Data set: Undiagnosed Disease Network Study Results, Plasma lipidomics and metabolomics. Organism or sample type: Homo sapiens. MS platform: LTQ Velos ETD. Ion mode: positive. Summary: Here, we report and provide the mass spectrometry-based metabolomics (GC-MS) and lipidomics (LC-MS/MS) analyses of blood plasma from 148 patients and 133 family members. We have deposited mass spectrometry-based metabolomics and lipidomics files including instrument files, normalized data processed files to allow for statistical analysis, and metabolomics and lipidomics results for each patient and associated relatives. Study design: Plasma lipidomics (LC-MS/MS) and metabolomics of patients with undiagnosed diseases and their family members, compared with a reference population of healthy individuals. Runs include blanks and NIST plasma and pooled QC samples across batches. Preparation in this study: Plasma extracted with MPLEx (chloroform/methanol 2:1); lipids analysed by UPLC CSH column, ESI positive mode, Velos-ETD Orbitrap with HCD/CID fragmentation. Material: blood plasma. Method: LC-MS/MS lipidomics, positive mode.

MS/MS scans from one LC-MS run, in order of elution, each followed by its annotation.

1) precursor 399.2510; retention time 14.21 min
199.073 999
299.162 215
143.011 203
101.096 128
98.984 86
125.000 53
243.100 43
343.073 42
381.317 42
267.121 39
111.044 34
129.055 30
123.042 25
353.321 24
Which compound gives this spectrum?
C18H39O7P, [M+H]+: Tri(butoxyethyl)phosphate or an isomer (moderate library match). CCCCOCCOP(=O)(OCCOCCCC)OCCOCCCC.
Peak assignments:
- 98.984 = H4O4P+
- 101.096 = C6H13O+
- 125.000 = C2H6O4P+
- 143.011 = C2H8O5P+
- 199.073 = C6H16O5P+
- 243.100 = C8H20O6P+
- 299.162 = C12H28O6P+

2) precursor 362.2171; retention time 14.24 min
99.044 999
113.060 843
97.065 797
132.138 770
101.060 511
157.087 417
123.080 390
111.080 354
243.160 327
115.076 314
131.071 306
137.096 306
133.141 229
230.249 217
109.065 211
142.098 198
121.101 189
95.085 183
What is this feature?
Ion formula C17H32NO7+; adduct and structure open.
Peak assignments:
- 97.065 = C6H9O+
- 99.044 = C5H7O2+
- 101.060 = C5H9O2+
- 109.065 = C7H9O+
- 111.080 = C7H11O+
- 113.060 = C6H9O2+
- 115.076 = C6H11O2+
- 121.101 = C9H13+
- 123.080 = C8H11O+
- 131.071 = C6H11O3+
- 137.096 = C9H13O+
- 157.087 = C8H13O3+
- 243.160 = C13H23O4+

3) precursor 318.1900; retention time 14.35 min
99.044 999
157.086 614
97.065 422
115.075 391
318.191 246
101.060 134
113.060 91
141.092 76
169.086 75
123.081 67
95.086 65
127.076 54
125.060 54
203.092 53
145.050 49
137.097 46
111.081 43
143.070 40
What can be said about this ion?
C15H28NO6+; most likely C15H24O6 as [M+NH4]+. No structure assigned.
Peak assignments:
- 95.086 = C7H11+
- 97.065 = C6H9O+
- 99.044 = C5H7O2+
- 101.060 = C5H9O2+
- 111.081 = C7H11O+
- 113.060 = C6H9O2+
- 115.075 = C6H11O2+
- 123.081 = C8H11O+
- 125.060 = C7H9O2+
- 127.076 = C7H11O2+
- 137.097 = C9H13O+
- 141.092 = C8H13O2+
- 143.070 = C7H11O3+
- 145.050 = C6H9O4+
- 157.086 = C8H13O3+
- 169.086 = C9H13O3+
- 203.092 = C9H15O5+
- 318.191 = C15H28NO6+ (precursor)

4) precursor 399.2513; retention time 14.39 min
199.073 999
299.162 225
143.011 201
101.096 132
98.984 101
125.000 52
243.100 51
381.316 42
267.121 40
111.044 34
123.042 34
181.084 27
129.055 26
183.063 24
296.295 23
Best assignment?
Level 3: C18H39O7P | [M+H]+ | Tri(butoxyethyl)phosphate or isomer | CCCCOCCOP(=O)(OCCOCCCC)OCCOCCCC.
Peak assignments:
- 98.984 = H4O4P+
- 101.096 = C6H13O+
- 125.000 = C2H6O4P+
- 143.011 = C2H8O5P+
- 199.073 = C6H16O5P+
- 243.100 = C8H20O6P+
- 299.162 = C12H28O6P+

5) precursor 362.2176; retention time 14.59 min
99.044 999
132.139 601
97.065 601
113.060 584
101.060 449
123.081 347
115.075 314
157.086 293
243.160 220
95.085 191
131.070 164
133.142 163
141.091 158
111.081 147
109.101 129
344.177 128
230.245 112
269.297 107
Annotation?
Ion formula C17H32NO7+; adduct and structure open.
Peak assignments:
- 95.085 = C7H11+
- 97.065 = C6H9O+
- 99.044 = C5H7O2+
- 101.060 = C5H9O2+
- 109.101 = C8H13+
- 111.081 = C7H11O+
- 113.060 = C6H9O2+
- 115.075 = C6H11O2+
- 123.081 = C8H11O+
- 131.070 = C6H11O3+
- 141.091 = C8H13O2+
- 157.086 = C8H13O3+
- 243.160 = C13H23O4+

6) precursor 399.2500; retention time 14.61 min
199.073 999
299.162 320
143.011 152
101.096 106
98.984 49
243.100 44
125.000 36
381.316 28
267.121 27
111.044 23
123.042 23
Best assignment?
[M+H]+ of Tri(butoxyethyl)phosphate (C18H39O7P); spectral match. C(CC)COCCOP(=O)(OCCOCCCC)OCCOCCCC.
Peak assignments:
- 98.984 = H4O4P+
- 101.096 = C6H13O+ from *CCOCCCC
- 125.000 = C2H6O4P+
- 143.011 = C2H8O5P+
- 199.073 = C6H16O5P+
- 243.100 = C8H20O6P+
- 299.162 = C12H28O6P+ from *OP(=O)(OCCOCCCC)OCCOCCCC

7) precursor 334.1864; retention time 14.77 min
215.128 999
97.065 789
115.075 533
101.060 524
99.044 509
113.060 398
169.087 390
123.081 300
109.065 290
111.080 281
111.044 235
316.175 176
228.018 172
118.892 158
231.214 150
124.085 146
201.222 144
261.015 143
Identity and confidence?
Formula only (level 4): C15H27NO7, [M+H]+.
Peak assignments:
- 97.065 = C6H9O+
- 99.044 = C5H7O2+
- 101.060 = C5H9O2+
- 109.065 = C7H9O+
- 111.044 = C6H7O2+
- 111.080 = C7H11O+
- 113.060 = C6H9O2+
- 115.075 = C6H11O2+
- 123.081 = C8H11O+
- 169.087 = C9H13O3+
- 215.128 = C11H19O4+
- 316.175 = C15H26NO6+ (loss of H2O)

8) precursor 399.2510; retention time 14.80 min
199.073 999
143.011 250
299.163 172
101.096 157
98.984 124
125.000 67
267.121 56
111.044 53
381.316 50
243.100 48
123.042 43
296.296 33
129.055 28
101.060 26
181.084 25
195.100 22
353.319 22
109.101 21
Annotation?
Tentative: Tri(butoxyethyl)phosphate (C18H39O7P, [M+H]+), CCCCOCCOP(=O)(OCCOCCCC)OCCOCCCC, or a close isomer.
Peak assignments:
- 125.000 = C2H6O4P+
- 143.011 = C2H8O5P+
- 199.073 = C6H16O5P+
- 243.100 = C8H20O6P+
- 299.163 = C12H28O6P+

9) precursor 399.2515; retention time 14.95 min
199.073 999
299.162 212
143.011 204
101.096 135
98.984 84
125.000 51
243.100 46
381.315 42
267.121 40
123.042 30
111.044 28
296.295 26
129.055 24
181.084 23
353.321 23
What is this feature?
Formula C18H39O7P, ion [M+H]+. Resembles Tri(butoxyethyl)phosphate (CCCCOCCOP(=O)(OCCOCCCC)OCCOCCCC) but not peak for peak; possibly an isomer.
Peak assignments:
- 98.984 = H4O4P+
- 101.096 = C6H13O+
- 125.000 = C2H6O4P+
- 143.011 = C2H8O5P+
- 199.073 = C6H16O5P+
- 243.100 = C8H20O6P+
- 299.162 = C12H28O6P+

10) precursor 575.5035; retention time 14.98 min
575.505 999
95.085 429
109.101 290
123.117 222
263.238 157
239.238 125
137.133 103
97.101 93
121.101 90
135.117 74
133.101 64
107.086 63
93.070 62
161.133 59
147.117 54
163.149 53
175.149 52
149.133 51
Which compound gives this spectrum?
Ion formula C37H67O4+; adduct and structure open.
Peak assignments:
- 93.070 = C7H9+
- 95.085 = C7H11+
- 97.101 = C7H13+
- 107.086 = C8H11+
- 109.101 = C8H13+
- 121.101 = C9H13+
- 123.117 = C9H15+
- 133.101 = C10H13+
- 135.117 = C10H15+
- 137.133 = C10H17+
- 147.117 = C11H15+
- 149.133 = C11H17+
- 161.133 = C12H17+
- 163.149 = C12H19+
- 175.149 = C13H19+
- 239.238 = C16H31O+
- 263.238 = C18H31O+
- 575.505 = C37H67O4+ (precursor)

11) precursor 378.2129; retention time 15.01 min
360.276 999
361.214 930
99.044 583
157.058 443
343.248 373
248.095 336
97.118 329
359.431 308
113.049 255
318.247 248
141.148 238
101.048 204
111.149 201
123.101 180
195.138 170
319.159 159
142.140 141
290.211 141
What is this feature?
No confident match or formula.

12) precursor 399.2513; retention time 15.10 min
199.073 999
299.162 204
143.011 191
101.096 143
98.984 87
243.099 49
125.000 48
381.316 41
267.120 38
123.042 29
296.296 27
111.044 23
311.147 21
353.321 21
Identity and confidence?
Tentative: Tri(butoxyethyl)phosphate (C18H39O7P, [M+H]+), CCCCOCCOP(=O)(OCCOCCCC)OCCOCCCC, or a close isomer.
Peak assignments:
- 98.984 = H4O4P+
- 101.096 = C6H13O+
- 125.000 = C2H6O4P+
- 143.011 = C2H8O5P+
- 199.073 = C6H16O5P+
- 243.099 = C8H20O6P+
- 299.162 = C12H28O6P+

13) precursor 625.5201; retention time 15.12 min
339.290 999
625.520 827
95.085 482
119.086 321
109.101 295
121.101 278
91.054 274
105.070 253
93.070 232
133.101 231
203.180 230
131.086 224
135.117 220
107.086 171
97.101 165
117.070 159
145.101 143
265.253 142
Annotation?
C41H69O4+; most likely C41H70O5 as [M+H-H2O]+. No structure assigned. Class: Glycerolipids.
Peak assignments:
- 91.054 = C7H7+
- 93.070 = C7H9+
- 95.085 = C7H11+
- 97.101 = C7H13+
- 105.070 = C8H9+
- 107.086 = C8H11+
- 109.101 = C8H13+
- 117.070 = C9H9+
- 119.086 = C9H11+
- 121.101 = C9H13+
- 131.086 = C10H11+
- 133.101 = C10H13+
- 135.117 = C10H15+
- 145.101 = C11H13+
- 203.180 = C15H23+
- 265.253 = C18H33O+
- 339.290 = C21H39O3+
- 625.520 = C41H69O4+ (precursor)

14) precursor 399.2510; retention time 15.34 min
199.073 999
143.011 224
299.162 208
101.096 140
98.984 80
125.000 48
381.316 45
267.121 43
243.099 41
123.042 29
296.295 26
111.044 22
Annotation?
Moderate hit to Tri(butoxyethyl)phosphate, CCCCOCCOP(=O)(OCCOCCCC)OCCOCCCC; C18H39O7P as [M+H]+. The formula is firmer than the structure.
Peak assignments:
- 98.984 = H4O4P+
- 101.096 = C6H13O+
- 125.000 = C2H6O4P+
- 143.011 = C2H8O5P+
- 199.073 = C6H16O5P+
- 243.099 = C8H20O6P+
- 299.162 = C12H28O6P+

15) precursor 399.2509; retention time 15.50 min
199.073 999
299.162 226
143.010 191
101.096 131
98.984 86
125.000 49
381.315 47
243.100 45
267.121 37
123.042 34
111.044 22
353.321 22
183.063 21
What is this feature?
C18H39O7P, [M+H]+: Tri(butoxyethyl)phosphate or an isomer (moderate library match). O(CCCC)CCOP(=O)(OCCOCCCC)OCCOCCCC.
Peak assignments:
- 98.984 = H4O4P+
- 101.096 = C6H13O+
- 125.000 = C2H6O4P+
- 143.010 = C2H8O5P+
- 199.073 = C6H16O5P+
- 243.100 = C8H20O6P+
- 299.162 = C12H28O6P+

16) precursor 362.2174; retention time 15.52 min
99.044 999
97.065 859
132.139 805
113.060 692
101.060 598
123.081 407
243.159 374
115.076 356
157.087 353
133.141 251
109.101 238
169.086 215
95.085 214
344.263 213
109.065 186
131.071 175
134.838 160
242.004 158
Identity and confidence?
Ion formula C17H32NO7+; adduct and structure open.
Peak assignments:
- 95.085 = C7H11+
- 97.065 = C6H9O+
- 99.044 = C5H7O2+
- 101.060 = C5H9O2+
- 109.065 = C7H9O+
- 109.101 = C8H13+
- 113.060 = C6H9O2+
- 115.076 = C6H11O2+
- 123.081 = C8H11O+
- 131.071 = C6H11O3+
- 157.087 = C8H13O3+
- 169.086 = C9H13O3+
- 243.159 = C13H23O4+

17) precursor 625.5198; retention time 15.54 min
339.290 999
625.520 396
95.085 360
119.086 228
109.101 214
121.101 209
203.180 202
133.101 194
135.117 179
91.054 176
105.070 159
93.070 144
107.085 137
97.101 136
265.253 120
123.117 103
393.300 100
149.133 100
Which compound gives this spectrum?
C41H69O4+; most likely C41H70O5 as [M+H-H2O]+. No structure assigned.
Peak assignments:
- 91.054 = C7H7+
- 93.070 = C7H9+
- 95.085 = C7H11+
- 97.101 = C7H13+
- 105.070 = C8H9+
- 107.085 = C8H11+
- 109.101 = C8H13+
- 119.086 = C9H11+
- 121.101 = C9H13+
- 123.117 = C9H15+
- 133.101 = C10H13+
- 135.117 = C10H15+
- 149.133 = C11H17+
- 203.180 = C15H23+
- 265.253 = C18H33O+
- 339.290 = C21H39O3+
- 393.300 = C24H41O4+
- 625.520 = C41H69O4+ (precursor)

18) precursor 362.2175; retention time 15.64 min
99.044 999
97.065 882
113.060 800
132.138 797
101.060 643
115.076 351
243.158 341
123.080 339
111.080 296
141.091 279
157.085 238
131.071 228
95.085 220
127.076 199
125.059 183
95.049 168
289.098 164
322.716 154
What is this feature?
Ion formula C17H32NO7+; adduct and structure open.
Peak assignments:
- 95.049 = C6H7O+
- 95.085 = C7H11+
- 97.065 = C6H9O+
- 99.044 = C5H7O2+
- 101.060 = C5H9O2+
- 111.080 = C7H11O+
- 113.060 = C6H9O2+
- 115.076 = C6H11O2+
- 123.080 = C8H11O+
- 125.059 = C7H9O2+
- 127.076 = C7H11O2+
- 131.071 = C6H11O3+
- 141.091 = C8H13O2+
- 157.085 = C8H13O3+
- 243.158 = C13H23O4+

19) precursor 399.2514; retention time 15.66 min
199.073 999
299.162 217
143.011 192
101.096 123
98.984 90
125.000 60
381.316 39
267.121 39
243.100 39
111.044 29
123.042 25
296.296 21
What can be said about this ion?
Tentative: Tri(butoxyethyl)phosphate (C18H39O7P, [M+H]+), CCCCOCCOP(=O)(OCCOCCCC)OCCOCCCC, or a close isomer.
Peak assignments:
- 98.984 = H4O4P+
- 101.096 = C6H13O+
- 125.000 = C2H6O4P+
- 143.011 = C2H8O5P+
- 199.073 = C6H16O5P+
- 243.100 = C8H20O6P+
- 299.162 = C12H28O6P+

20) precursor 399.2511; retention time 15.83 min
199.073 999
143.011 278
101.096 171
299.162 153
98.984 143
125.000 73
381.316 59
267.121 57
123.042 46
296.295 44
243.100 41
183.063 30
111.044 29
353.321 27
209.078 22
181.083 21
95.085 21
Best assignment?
Level 3: C18H39O7P | [M+H]+ | Tri(butoxyethyl)phosphate or isomer | CCCCOCCOP(=O)(OCCOCCCC)OCCOCCCC.
Peak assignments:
- 125.000 = C2H6O4P+
- 143.011 = C2H8O5P+
- 199.073 = C6H16O5P+
- 243.100 = C8H20O6P+
- 299.162 = C12H28O6P+
